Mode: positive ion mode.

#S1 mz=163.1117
high | 93.0698 [C7H9+ loss of C4H6O] 107.0854 [C8H11+ loss of C3H4O] 145.1010 [C11H13+ loss of H2O] 163.1116 [C11H15O+ (precursor)]
mid | 79.0543 [C6H7+ loss of C5H8O] 81.0700 [C6H9+ loss of C5H6O] 107.0490 [C7H7O+ loss of C4H8] 119.0854 [C9H11+ loss of C2H4O] 121.1010 135.1166 [C10H15+ loss of CO]
Call: Composition C11H15O+; not identified further. tR 4.9 min.

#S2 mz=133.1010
high | 91.0542 [C7H7+ loss of C3H6] 105.0698 [C8H9+ loss of C2H4] 133.1011
mid | 67.0545 [C5H7+ loss of C5H6] 79.0543 [C6H7+ loss of C4H6]
low | 131.0854
Call: Composition C10H13+; not identified further. tR 4.4 min.

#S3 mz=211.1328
high | 79.0544 [C6H7+] 81.0336 [C5H5O+] 81.0700 [C6H9+] 83.0493 [C5H7O+] 83.0856 [C6H11+] 91.0542 [C7H7+] 95.0491 [C6H7O+] 157.1012 [C12H13+ loss of 3 H2O] 175.1117 [C12H15O+ loss of 2 H2O] 193.1222 [C12H17O2+ loss of H2O]
Call: Composition C12H19O3+; not identified further. tR 4.7 min.

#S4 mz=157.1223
high | 55.0547 [C4H7+] 69.0701 [C5H9+ loss of C4H8O2] 79.0543 [C6H7+ loss of C3H10O2] 83.0492 [C5H7O+ loss of C4H10O] 93.0698 [C7H9+ loss of C2H8O2] 95.0854 [C7H11+ loss of C2H6O2] 97.0647 [C6H9O+ loss of C3H8O] 97.1011 [C7H13+ loss of C2H4O2] 139.1116 [C9H15O+ loss of H2O] 157.1220 [C9H17O2+ (precursor)]
Call: Likely formula C9H16O2 ([M+H]+, ion C9H17O2+). Class: Lactones. tR 4.7 min.
Candidates for C9H16O2 [M+H]+, with the chance of each: Hept-trans-2-en-1-yl acetate, CCCCC=CCOC(C)=O: 7%; hex-2-en-1-yl propanoate, CCCC=CCOC(=O)CC: 6%; Delta-nonalactone, CCCCC1CCCC(=O)O1: 4%; Allyl hexanoate, C=CCOC(=O)CCCCC: 3%; something else: 80%

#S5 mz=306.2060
high | 288.1955 [C18H26NO2+ loss of H2O] 306.2061 [C18H28NO3+ (precursor)]
mid | 176.1068 [C11H14NO+] 288.2315
low | 158.0962 [C11H12N+] 178.1220 [C11H16NO+] 192.0473 192.1013 [C11H14NO2+] 260.2007 [C17H26NO+ loss of CH2O2] 270.1846 [C18H24NO+ loss of 2 H2O]
Call: Composition C18H28NO3+; not identified further. tR 4.5 min.

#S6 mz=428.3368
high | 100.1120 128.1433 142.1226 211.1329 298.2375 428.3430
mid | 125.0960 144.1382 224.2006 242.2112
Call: Unknown. tR 4.7 min.

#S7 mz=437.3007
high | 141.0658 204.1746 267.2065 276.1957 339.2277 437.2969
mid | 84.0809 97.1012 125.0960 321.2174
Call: No annotation. tR 5.0 min.

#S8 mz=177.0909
high | 91.0542 [C7H7+ loss of C4H6O2] 119.0855 [C9H11+ loss of C2H2O2] 147.0804 [C10H11O+ loss of CH2O] 149.0596 [C9H9O2+ loss of C2H4] 177.0910 [C11H13O2+ (precursor)]
mid | 93.0698 [C7H9+ loss of C4H4O2] 117.0698 [C9H9+ loss of C2H4O2] 133.1011 145.0283 159.1168
Call: Composition C11H13O2+; not identified further. tR 4.7 min.

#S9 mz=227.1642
high | 67.0545 [C5H7+] 71.0494 [C4H7O+] 81.0700 [C6H9+] 93.0699 [C7H9+] 209.1171
mid | 79.0544 [C6H7+] 95.0855 [C7H11+] 107.0854 [C8H11+] 135.1167 [C10H15+ loss of C3H8O3] 159.1168 [C12H15+ loss of CH8O3]
Call: Composition C13H23O3+; not identified further. tR 5.1 min.

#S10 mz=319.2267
high | 151.1117 [C10H15O+] 255.2105 [C19H27+ loss of CH2O2 + H2O] 273.2211 [C19H29O+ loss of CH2O2] 301.2160 [C20H29O2+ loss of H2O] 319.2255 [C20H31O3+ (precursor)]
mid | 109.1025 123.1167 [C9H15+] 147.1166 [C11H15+] 163.1116 [C11H15O+] 199.1480 [C15H19+]
Call: Composition C20H31O3+; not identified further. tR 5.1 min.

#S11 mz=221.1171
high | 95.0491 [C6H7O+] 105.0699 [C8H9+] 109.0284 [C6H5O2+] 119.0855 [C9H11+] 147.1167 [C11H15+ loss of C2H2O3] 151.0389 [C8H7O3+ loss of C5H10] 157.1011 [C12H13+ loss of CH2O2 + H2O] 161.1324 175.1116 [C12H15O+ loss of CH2O2] 221.1171 [C13H17O3+ (precursor)]
Call: Composition C13H17O3+; not identified further. tR 4.5 min.
Candidates for C13H18O4 [M+H-H2O]+, with the chance of each: 8-(5-formylfuran-2-yl)octanoic acid, O=Cc1ccc(CCCCCCCC(=O)O)o1: 37%; something else: 63%

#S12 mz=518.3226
high | 86.0965 [C5H12N+] 104.1069 [C5H14NO+] 184.0732 [C5H15NO4P+]
mid | 60.0812 [C3H10N+] 124.9997 [C2H6O4P+] 518.3249 [C26H49NO7P+ (precursor)]
Call: lysophosphatidylcholine; LPC 18:3; C26H48NO7P; [M+H]+. The chain is known only by its carbons and double bonds. tR 5.0 min.

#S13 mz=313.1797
high | 159.0804 [C11H11O+] 185.0960 [C13H13O+] 313.1797 [C20H25O3+ (precursor)]
mid | 157.1012 [C12H13+] 267.1743 [C19H23O+ loss of CH2O2]
low | 95.0856 [C7H11+] 145.0649 [C10H9O+] 197.0960 [C14H13O+] 211.1117 [C15H15O+] 252.1507
Call: Composition C20H25O3+; not identified further. tR 4.6 min.

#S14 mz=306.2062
high | 97.1011 [C7H13+] 107.0855 [C8H11+] 125.0960 [C8H13O+] 162.0912 [C10H12NO+] 204.1382 [C13H18NO+] 288.1956 [C18H26NO2+ loss of H2O] 306.2061 [C18H28NO3+ (precursor)]
mid | 67.0545 [C5H7+] 79.0544 [C6H7+] 136.1120 [C9H14N+]
Call: Likely formula C18H27NO3 ([M+H]+, ion C18H28NO3+). tR 5.1 min.

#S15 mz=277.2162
high | 67.0546 [C5H7+] 79.0544 [C6H7+] 81.0700 [C6H9+] 93.0698 [C7H9+] 95.0855 [C7H11+] 107.0855 [C8H11+] 121.1011 135.1167 [C10H15+] 149.1324 [C11H17+] 277.2159 [C18H29O2+ (precursor)]
Call: Composition C18H29O2+; not identified further. tR 4.7 min.

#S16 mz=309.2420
high | 67.0545 [C5H7+] 71.0858 [C5H11+] 81.0700 [C6H9+] 93.0698 [C7H9+] 95.0855 [C7H11+] 99.0804 [C6H11O+] 107.0855 [C8H11+] 151.1117 [C10H15O+] 277.2161 [C18H29O2+ loss of CH4O] 291.1944
Call: Composition C19H33O3+; not identified further. tR 5.1 min.

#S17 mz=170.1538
high | 57.0703 [C4H9+] 127.1117 [C8H15O+ loss of C2H5N]
mid | 55.0547 [C4H7+] 67.0545 [C5H7+] 83.0856 [C6H11+ loss of C4H9NO] 97.1013 [C7H13+ loss of C3H7NO] 109.1012 [C8H13+ loss of C2H7NO] 110.0317 128.0421 170.1536 [C10H20NO+ (precursor)]
Call: Composition C10H20NO+; not identified further. tR 4.6 min.

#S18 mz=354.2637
high | 276.2321 [C18H30NO+ loss of C2H6O3] 277.2159 [C18H29O2+ loss of C2H7NO2] 294.2426 [C18H32NO2+ loss of C2H4O2] 354.2650 [C20H36NO4+ (precursor)]
mid | 81.0700 [C6H9+] 93.0699 [C7H9+] 107.0854 [C8H11+] 177.1273 [C12H17O+] 259.2059 [C18H27O+ loss of C2H9NO3] 336.2521
Call: Composition C20H36NO4+; not identified further. tR 4.6 min.

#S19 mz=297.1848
high | 145.1011 [C11H13+] 251.1794 [C19H23+ loss of CH2O2] 297.1848 [C20H25O2+ (precursor)]
mid | 81.0700 [C6H9+] 85.1012 [C6H13+] 95.0855 [C7H11+] 113.0960 [C7H13O+] 195.1170 [C15H15+] 279.2349 282.1614 [C19H22O2+•]
Call: Composition C20H25O2+; not identified further. tR 4.6 min.

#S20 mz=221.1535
high | 79.0544 [C6H7+] 81.0700 [C6H9+] 93.0699 [C7H9+] 95.0491 [C6H7O+] 105.0699 [C8H9+] 107.0855 [C8H11+] 119.0855 [C9H11+] 161.1324 [C12H17+ loss of C2H4O2] 185.1324 [C14H17+ loss of 2 H2O] 221.1536 [C14H21O2+ (precursor)]
Call: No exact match. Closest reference: Walleminone, C=C1CC(O)C(O)C(C)C(=O)CC2C1CC2(C)C ([M+H-H2O]+ 235.1693), shifted by -14.0157 (-CH2). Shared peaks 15, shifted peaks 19. That gives C14H21O2+. The scaffold is a hypothesis. tR 5.0 min.

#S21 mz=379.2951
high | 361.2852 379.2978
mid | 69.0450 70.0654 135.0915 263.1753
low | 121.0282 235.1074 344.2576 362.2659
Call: No annotation. tR 4.5 min.

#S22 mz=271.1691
high | 159.0804 [C11H11O+] 271.1692 [C18H23O2+ (precursor)]
mid | 81.0700 [C6H9+] 117.0697 [C9H9+] 119.0854 [C9H11+] 135.0802 [C9H11O+] 145.1011 [C11H13+] 173.0960 [C12H13O+ loss of C6H10O] 185.0958 [C13H13O+ loss of C5H10O] 253.1584 [C18H21O+ loss of H2O]
Call: Composition C18H23O2+; not identified further. tR 4.9 min.

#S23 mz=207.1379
high | 79.0543 [C6H7+] 81.0700 [C6H9+] 91.0541 [C7H7+] 93.0698 [C7H9+] 105.0698 [C8H9+] 147.1167 [C11H15+ loss of C2H4O2] 171.1166 [C13H15+ loss of 2 H2O] 189.1272 [C13H17O+ loss of H2O] 207.1378 [C13H19O2+ (precursor)]
mid | 119.0854 [C9H11+ loss of C4H8O2]
Call: Composition C13H19O2+; not identified further. tR 4.9 min.

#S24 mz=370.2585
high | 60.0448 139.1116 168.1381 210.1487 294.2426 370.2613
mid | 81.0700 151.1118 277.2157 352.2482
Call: No confident match or formula. tR 4.5 min.

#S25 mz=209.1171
high | 81.0700 [C6H9+] 93.0698 [C7H9+] 95.0491 [C6H7O+] 95.0855 [C7H11+] 107.0854 [C8H11+] 135.1167 [C10H15+ loss of C2H2O3] 145.1011 [C11H13+ loss of CH2O2 + H2O] 163.1117 [C11H15O+ loss of CH2O2] 209.1170 [C12H17O3+ (precursor)]
mid | 79.0544 [C6H7+]
Call: Composition C12H17O3+; not identified further. tR 4.9 min.

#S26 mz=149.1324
high | 81.0700 [C6H9+ loss of C5H8] 93.0698 [C7H9+ loss of C4H8] 107.0855 [C8H11+ loss of C3H6] 149.1324 [C11H17+ (precursor)]
mid | 67.0545 [C5H7+ loss of C6H10] 69.0701 [C5H9+ loss of C6H8] 79.0544 [C6H7+ loss of C5H10] 95.0855 [C7H11+ loss of C4H6] 121.1011
low | 91.0542 [C7H7+ loss of C4H10]
Call: Composition C11H17+; not identified further. tR 4.8 min.

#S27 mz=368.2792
high | 308.2581 [C19H34NO2+ loss of C2H4O2] 368.2798 [C21H38NO4+ (precursor)]
mid | 81.0700 [C6H9+] 93.0699 [C7H9+] 182.1902 [C12H24N+] 252.1591 [C14H22NO3+] 270.1697 [C14H24NO4+ loss of C7H14] 276.2319 [C18H30NO+ loss of C3H8O3] 277.2159 [C18H29O2+ loss of C3H9NO2] 291.2309 [C19H31O2+ loss of C2H7NO2]
Call: Composition C21H38NO4+; not identified further. tR 4.9 min.

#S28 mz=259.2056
high | 105.0698 [C8H9+] 117.0698 [C9H9+] 131.0854 [C10H11+] 133.1010 145.1010 [C11H13+] 147.1167 [C11H15+] 157.1010 [C12H13+] 159.1168 [C12H15+] 241.1949 [C18H25+ loss of H2O] 259.2055 [C18H27O+ (precursor)]
Call: The ion is best explained as C18H27O+. tR 4.8 min.

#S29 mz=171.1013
high | 55.0547 [C4H7+] 79.0544 [C6H7+ loss of C3H8O3] 83.0856 [C6H11+ loss of C3H4O3] 97.1011 [C7H13+ loss of C2H2O3] 107.0854 [C8H11+ loss of CH2O2 + H2O] 125.0960 [C8H13O+ loss of CH2O2]
mid | 55.0183 [C3H3O+] 67.0545 [C5H7+] 69.0701 [C5H9+] 81.0700 [C6H9+ loss of C3H6O3]
Call: Composition C9H15O3+; not identified further. tR 4.4 min.

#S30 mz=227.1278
high | 71.0494 [C4H7O+] 81.0700 [C6H9+] 93.0699 [C7H9+] 95.0855 [C7H11+] 121.1011 135.1167 [C10H15+ loss of C2H4O4] 145.1011 [C11H13+ loss of CH6O4] 163.1118 [C11H15O+ loss of CH2O2 + H2O] 209.1169 [C12H17O3+ loss of H2O] 227.1277 [C12H19O4+ (precursor)]
Call: Likely formula C12H18O4 ([M+H]+, ion C12H19O4+). tR 4.9 min.

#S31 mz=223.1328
high | 223.1328 [C13H19O3+ (precursor)]
mid | 67.0546 [C5H7+] 81.0336 [C5H5O+] 81.0700 [C6H9+] 93.0699 [C7H9+] 95.0491 [C6H7O+] 95.0855 [C7H11+] 109.0648 [C7H9O+] 109.1012 [C8H13+] 121.1011
Call: Likely formula C13H18O3 ([M+H]+, ion C13H19O3+). tR 4.9 min.

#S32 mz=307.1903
high | 67.0546 [C5H7+] 107.0855 [C8H11+] 137.0961 [C9H13O+] 163.0752 [C10H11O2+] 205.1223 [C13H17O2+] 289.1756
mid | 79.0543 [C6H7+] 85.0648 [C5H9O+] 125.0960 [C8H13O+] 163.1116 [C11H15O+]
Call: Composition C18H27O4+; not identified further. tR 5.1 min.

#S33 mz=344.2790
high | 130.1226 [C7H16NO+] 144.1382 [C8H18NO+]
mid | 67.0545 [C5H7+] 71.0494 [C4H7O+] 95.0854 [C7H11+] 109.1011 [C8H13+] 142.1590 [C9H20N+] 326.2686 [C19H36NO3+ loss of H2O] 344.2816 [C19H38NO4+ (precursor)]
low | 116.1069 [C6H14NO+]
Call: Composition C19H38NO4+; not identified further. tR 4.7 min.

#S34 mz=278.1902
high | 91.0542 [C7H7+ benzyl/tropylium] 105.0698 [C8H9+] 117.0698 [C9H9+] 233.1323 [C18H17+ loss of C2H7N] 278.1901 [C20H24N+ (precursor)]
mid | 84.0808 [C5H10N+] 155.0854 [C12H11+] 191.0852 [C15H11+ loss of C5H13N] 205.1011 [C16H13+ (*C=C1c2ccccc2CCc2ccccc21)] 218.1088 [C17H14+•]
Call: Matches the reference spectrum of Amitriptyline. Formula C20H23N, ion [M+H]+, structure CN(C)CCC=C1c2ccccc2CCc2ccccc21. No standard was run, so an isomer is possible. tR 4.5 min.

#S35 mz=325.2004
high | 67.0545 [C5H7+] 71.0858 [C5H11+] 81.0700 [C6H9+] 93.0698 [C7H9+] 95.0855 [C7H11+] 97.1011 [C7H13+] 107.0854 [C8H11+] 109.1012 [C8H13+] 121.1011 289.2050
Call: Composition C18H29O5+; not identified further. tR 4.7 min.

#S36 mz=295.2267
high | 67.0545 [C5H7+] 71.0858 [C5H11+] 81.0700 [C6H9+] 93.0699 [C7H9+] 97.1011 [C7H13+] 99.0804 [C6H11O+] 107.0854 [C8H11+] 151.1117 [C10H15O+] 277.2160 [C18H29O2+ loss of H2O] 295.2263 [C18H31O3+ (precursor)]
Call: Composition C18H31O3+; not identified further. tR 4.8 min.

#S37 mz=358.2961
high | 62.0604 [C2H8NO+] 81.0700 [C6H9+] 95.0855 [C7H11+] 158.1540 [C9H20NO+] 177.0908 [C11H13O2+] 322.2740 [C20H36NO2+ loss of 2 H2O]
mid | 109.1011 [C8H13+] 186.1852 [C11H24NO+] 214.1435 [C11H20NO3+] 340.2843 [C20H38NO3+ loss of H2O]
Call: Composition C20H40NO4+; not identified further. tR 4.9 min.

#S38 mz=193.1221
high | 79.0544 [C6H7+] 81.0336 [C5H5O+] 91.0542 [C7H7+] 93.0699 [C7H9+] 105.0698 [C8H9+ loss of C4H8O2] 119.0855 [C9H11+ loss of C3H6O2] 133.1011 147.1167 [C11H15+ loss of CH2O2] 175.1116 [C12H15O+ loss of H2O] 193.1221 [C12H17O2+ (precursor)]
Call: Composition C12H17O2+; not identified further. Possibly formed in the source. tR 4.6 min.

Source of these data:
Source given for the study: environmental samples
MS platform: Q Exactive
This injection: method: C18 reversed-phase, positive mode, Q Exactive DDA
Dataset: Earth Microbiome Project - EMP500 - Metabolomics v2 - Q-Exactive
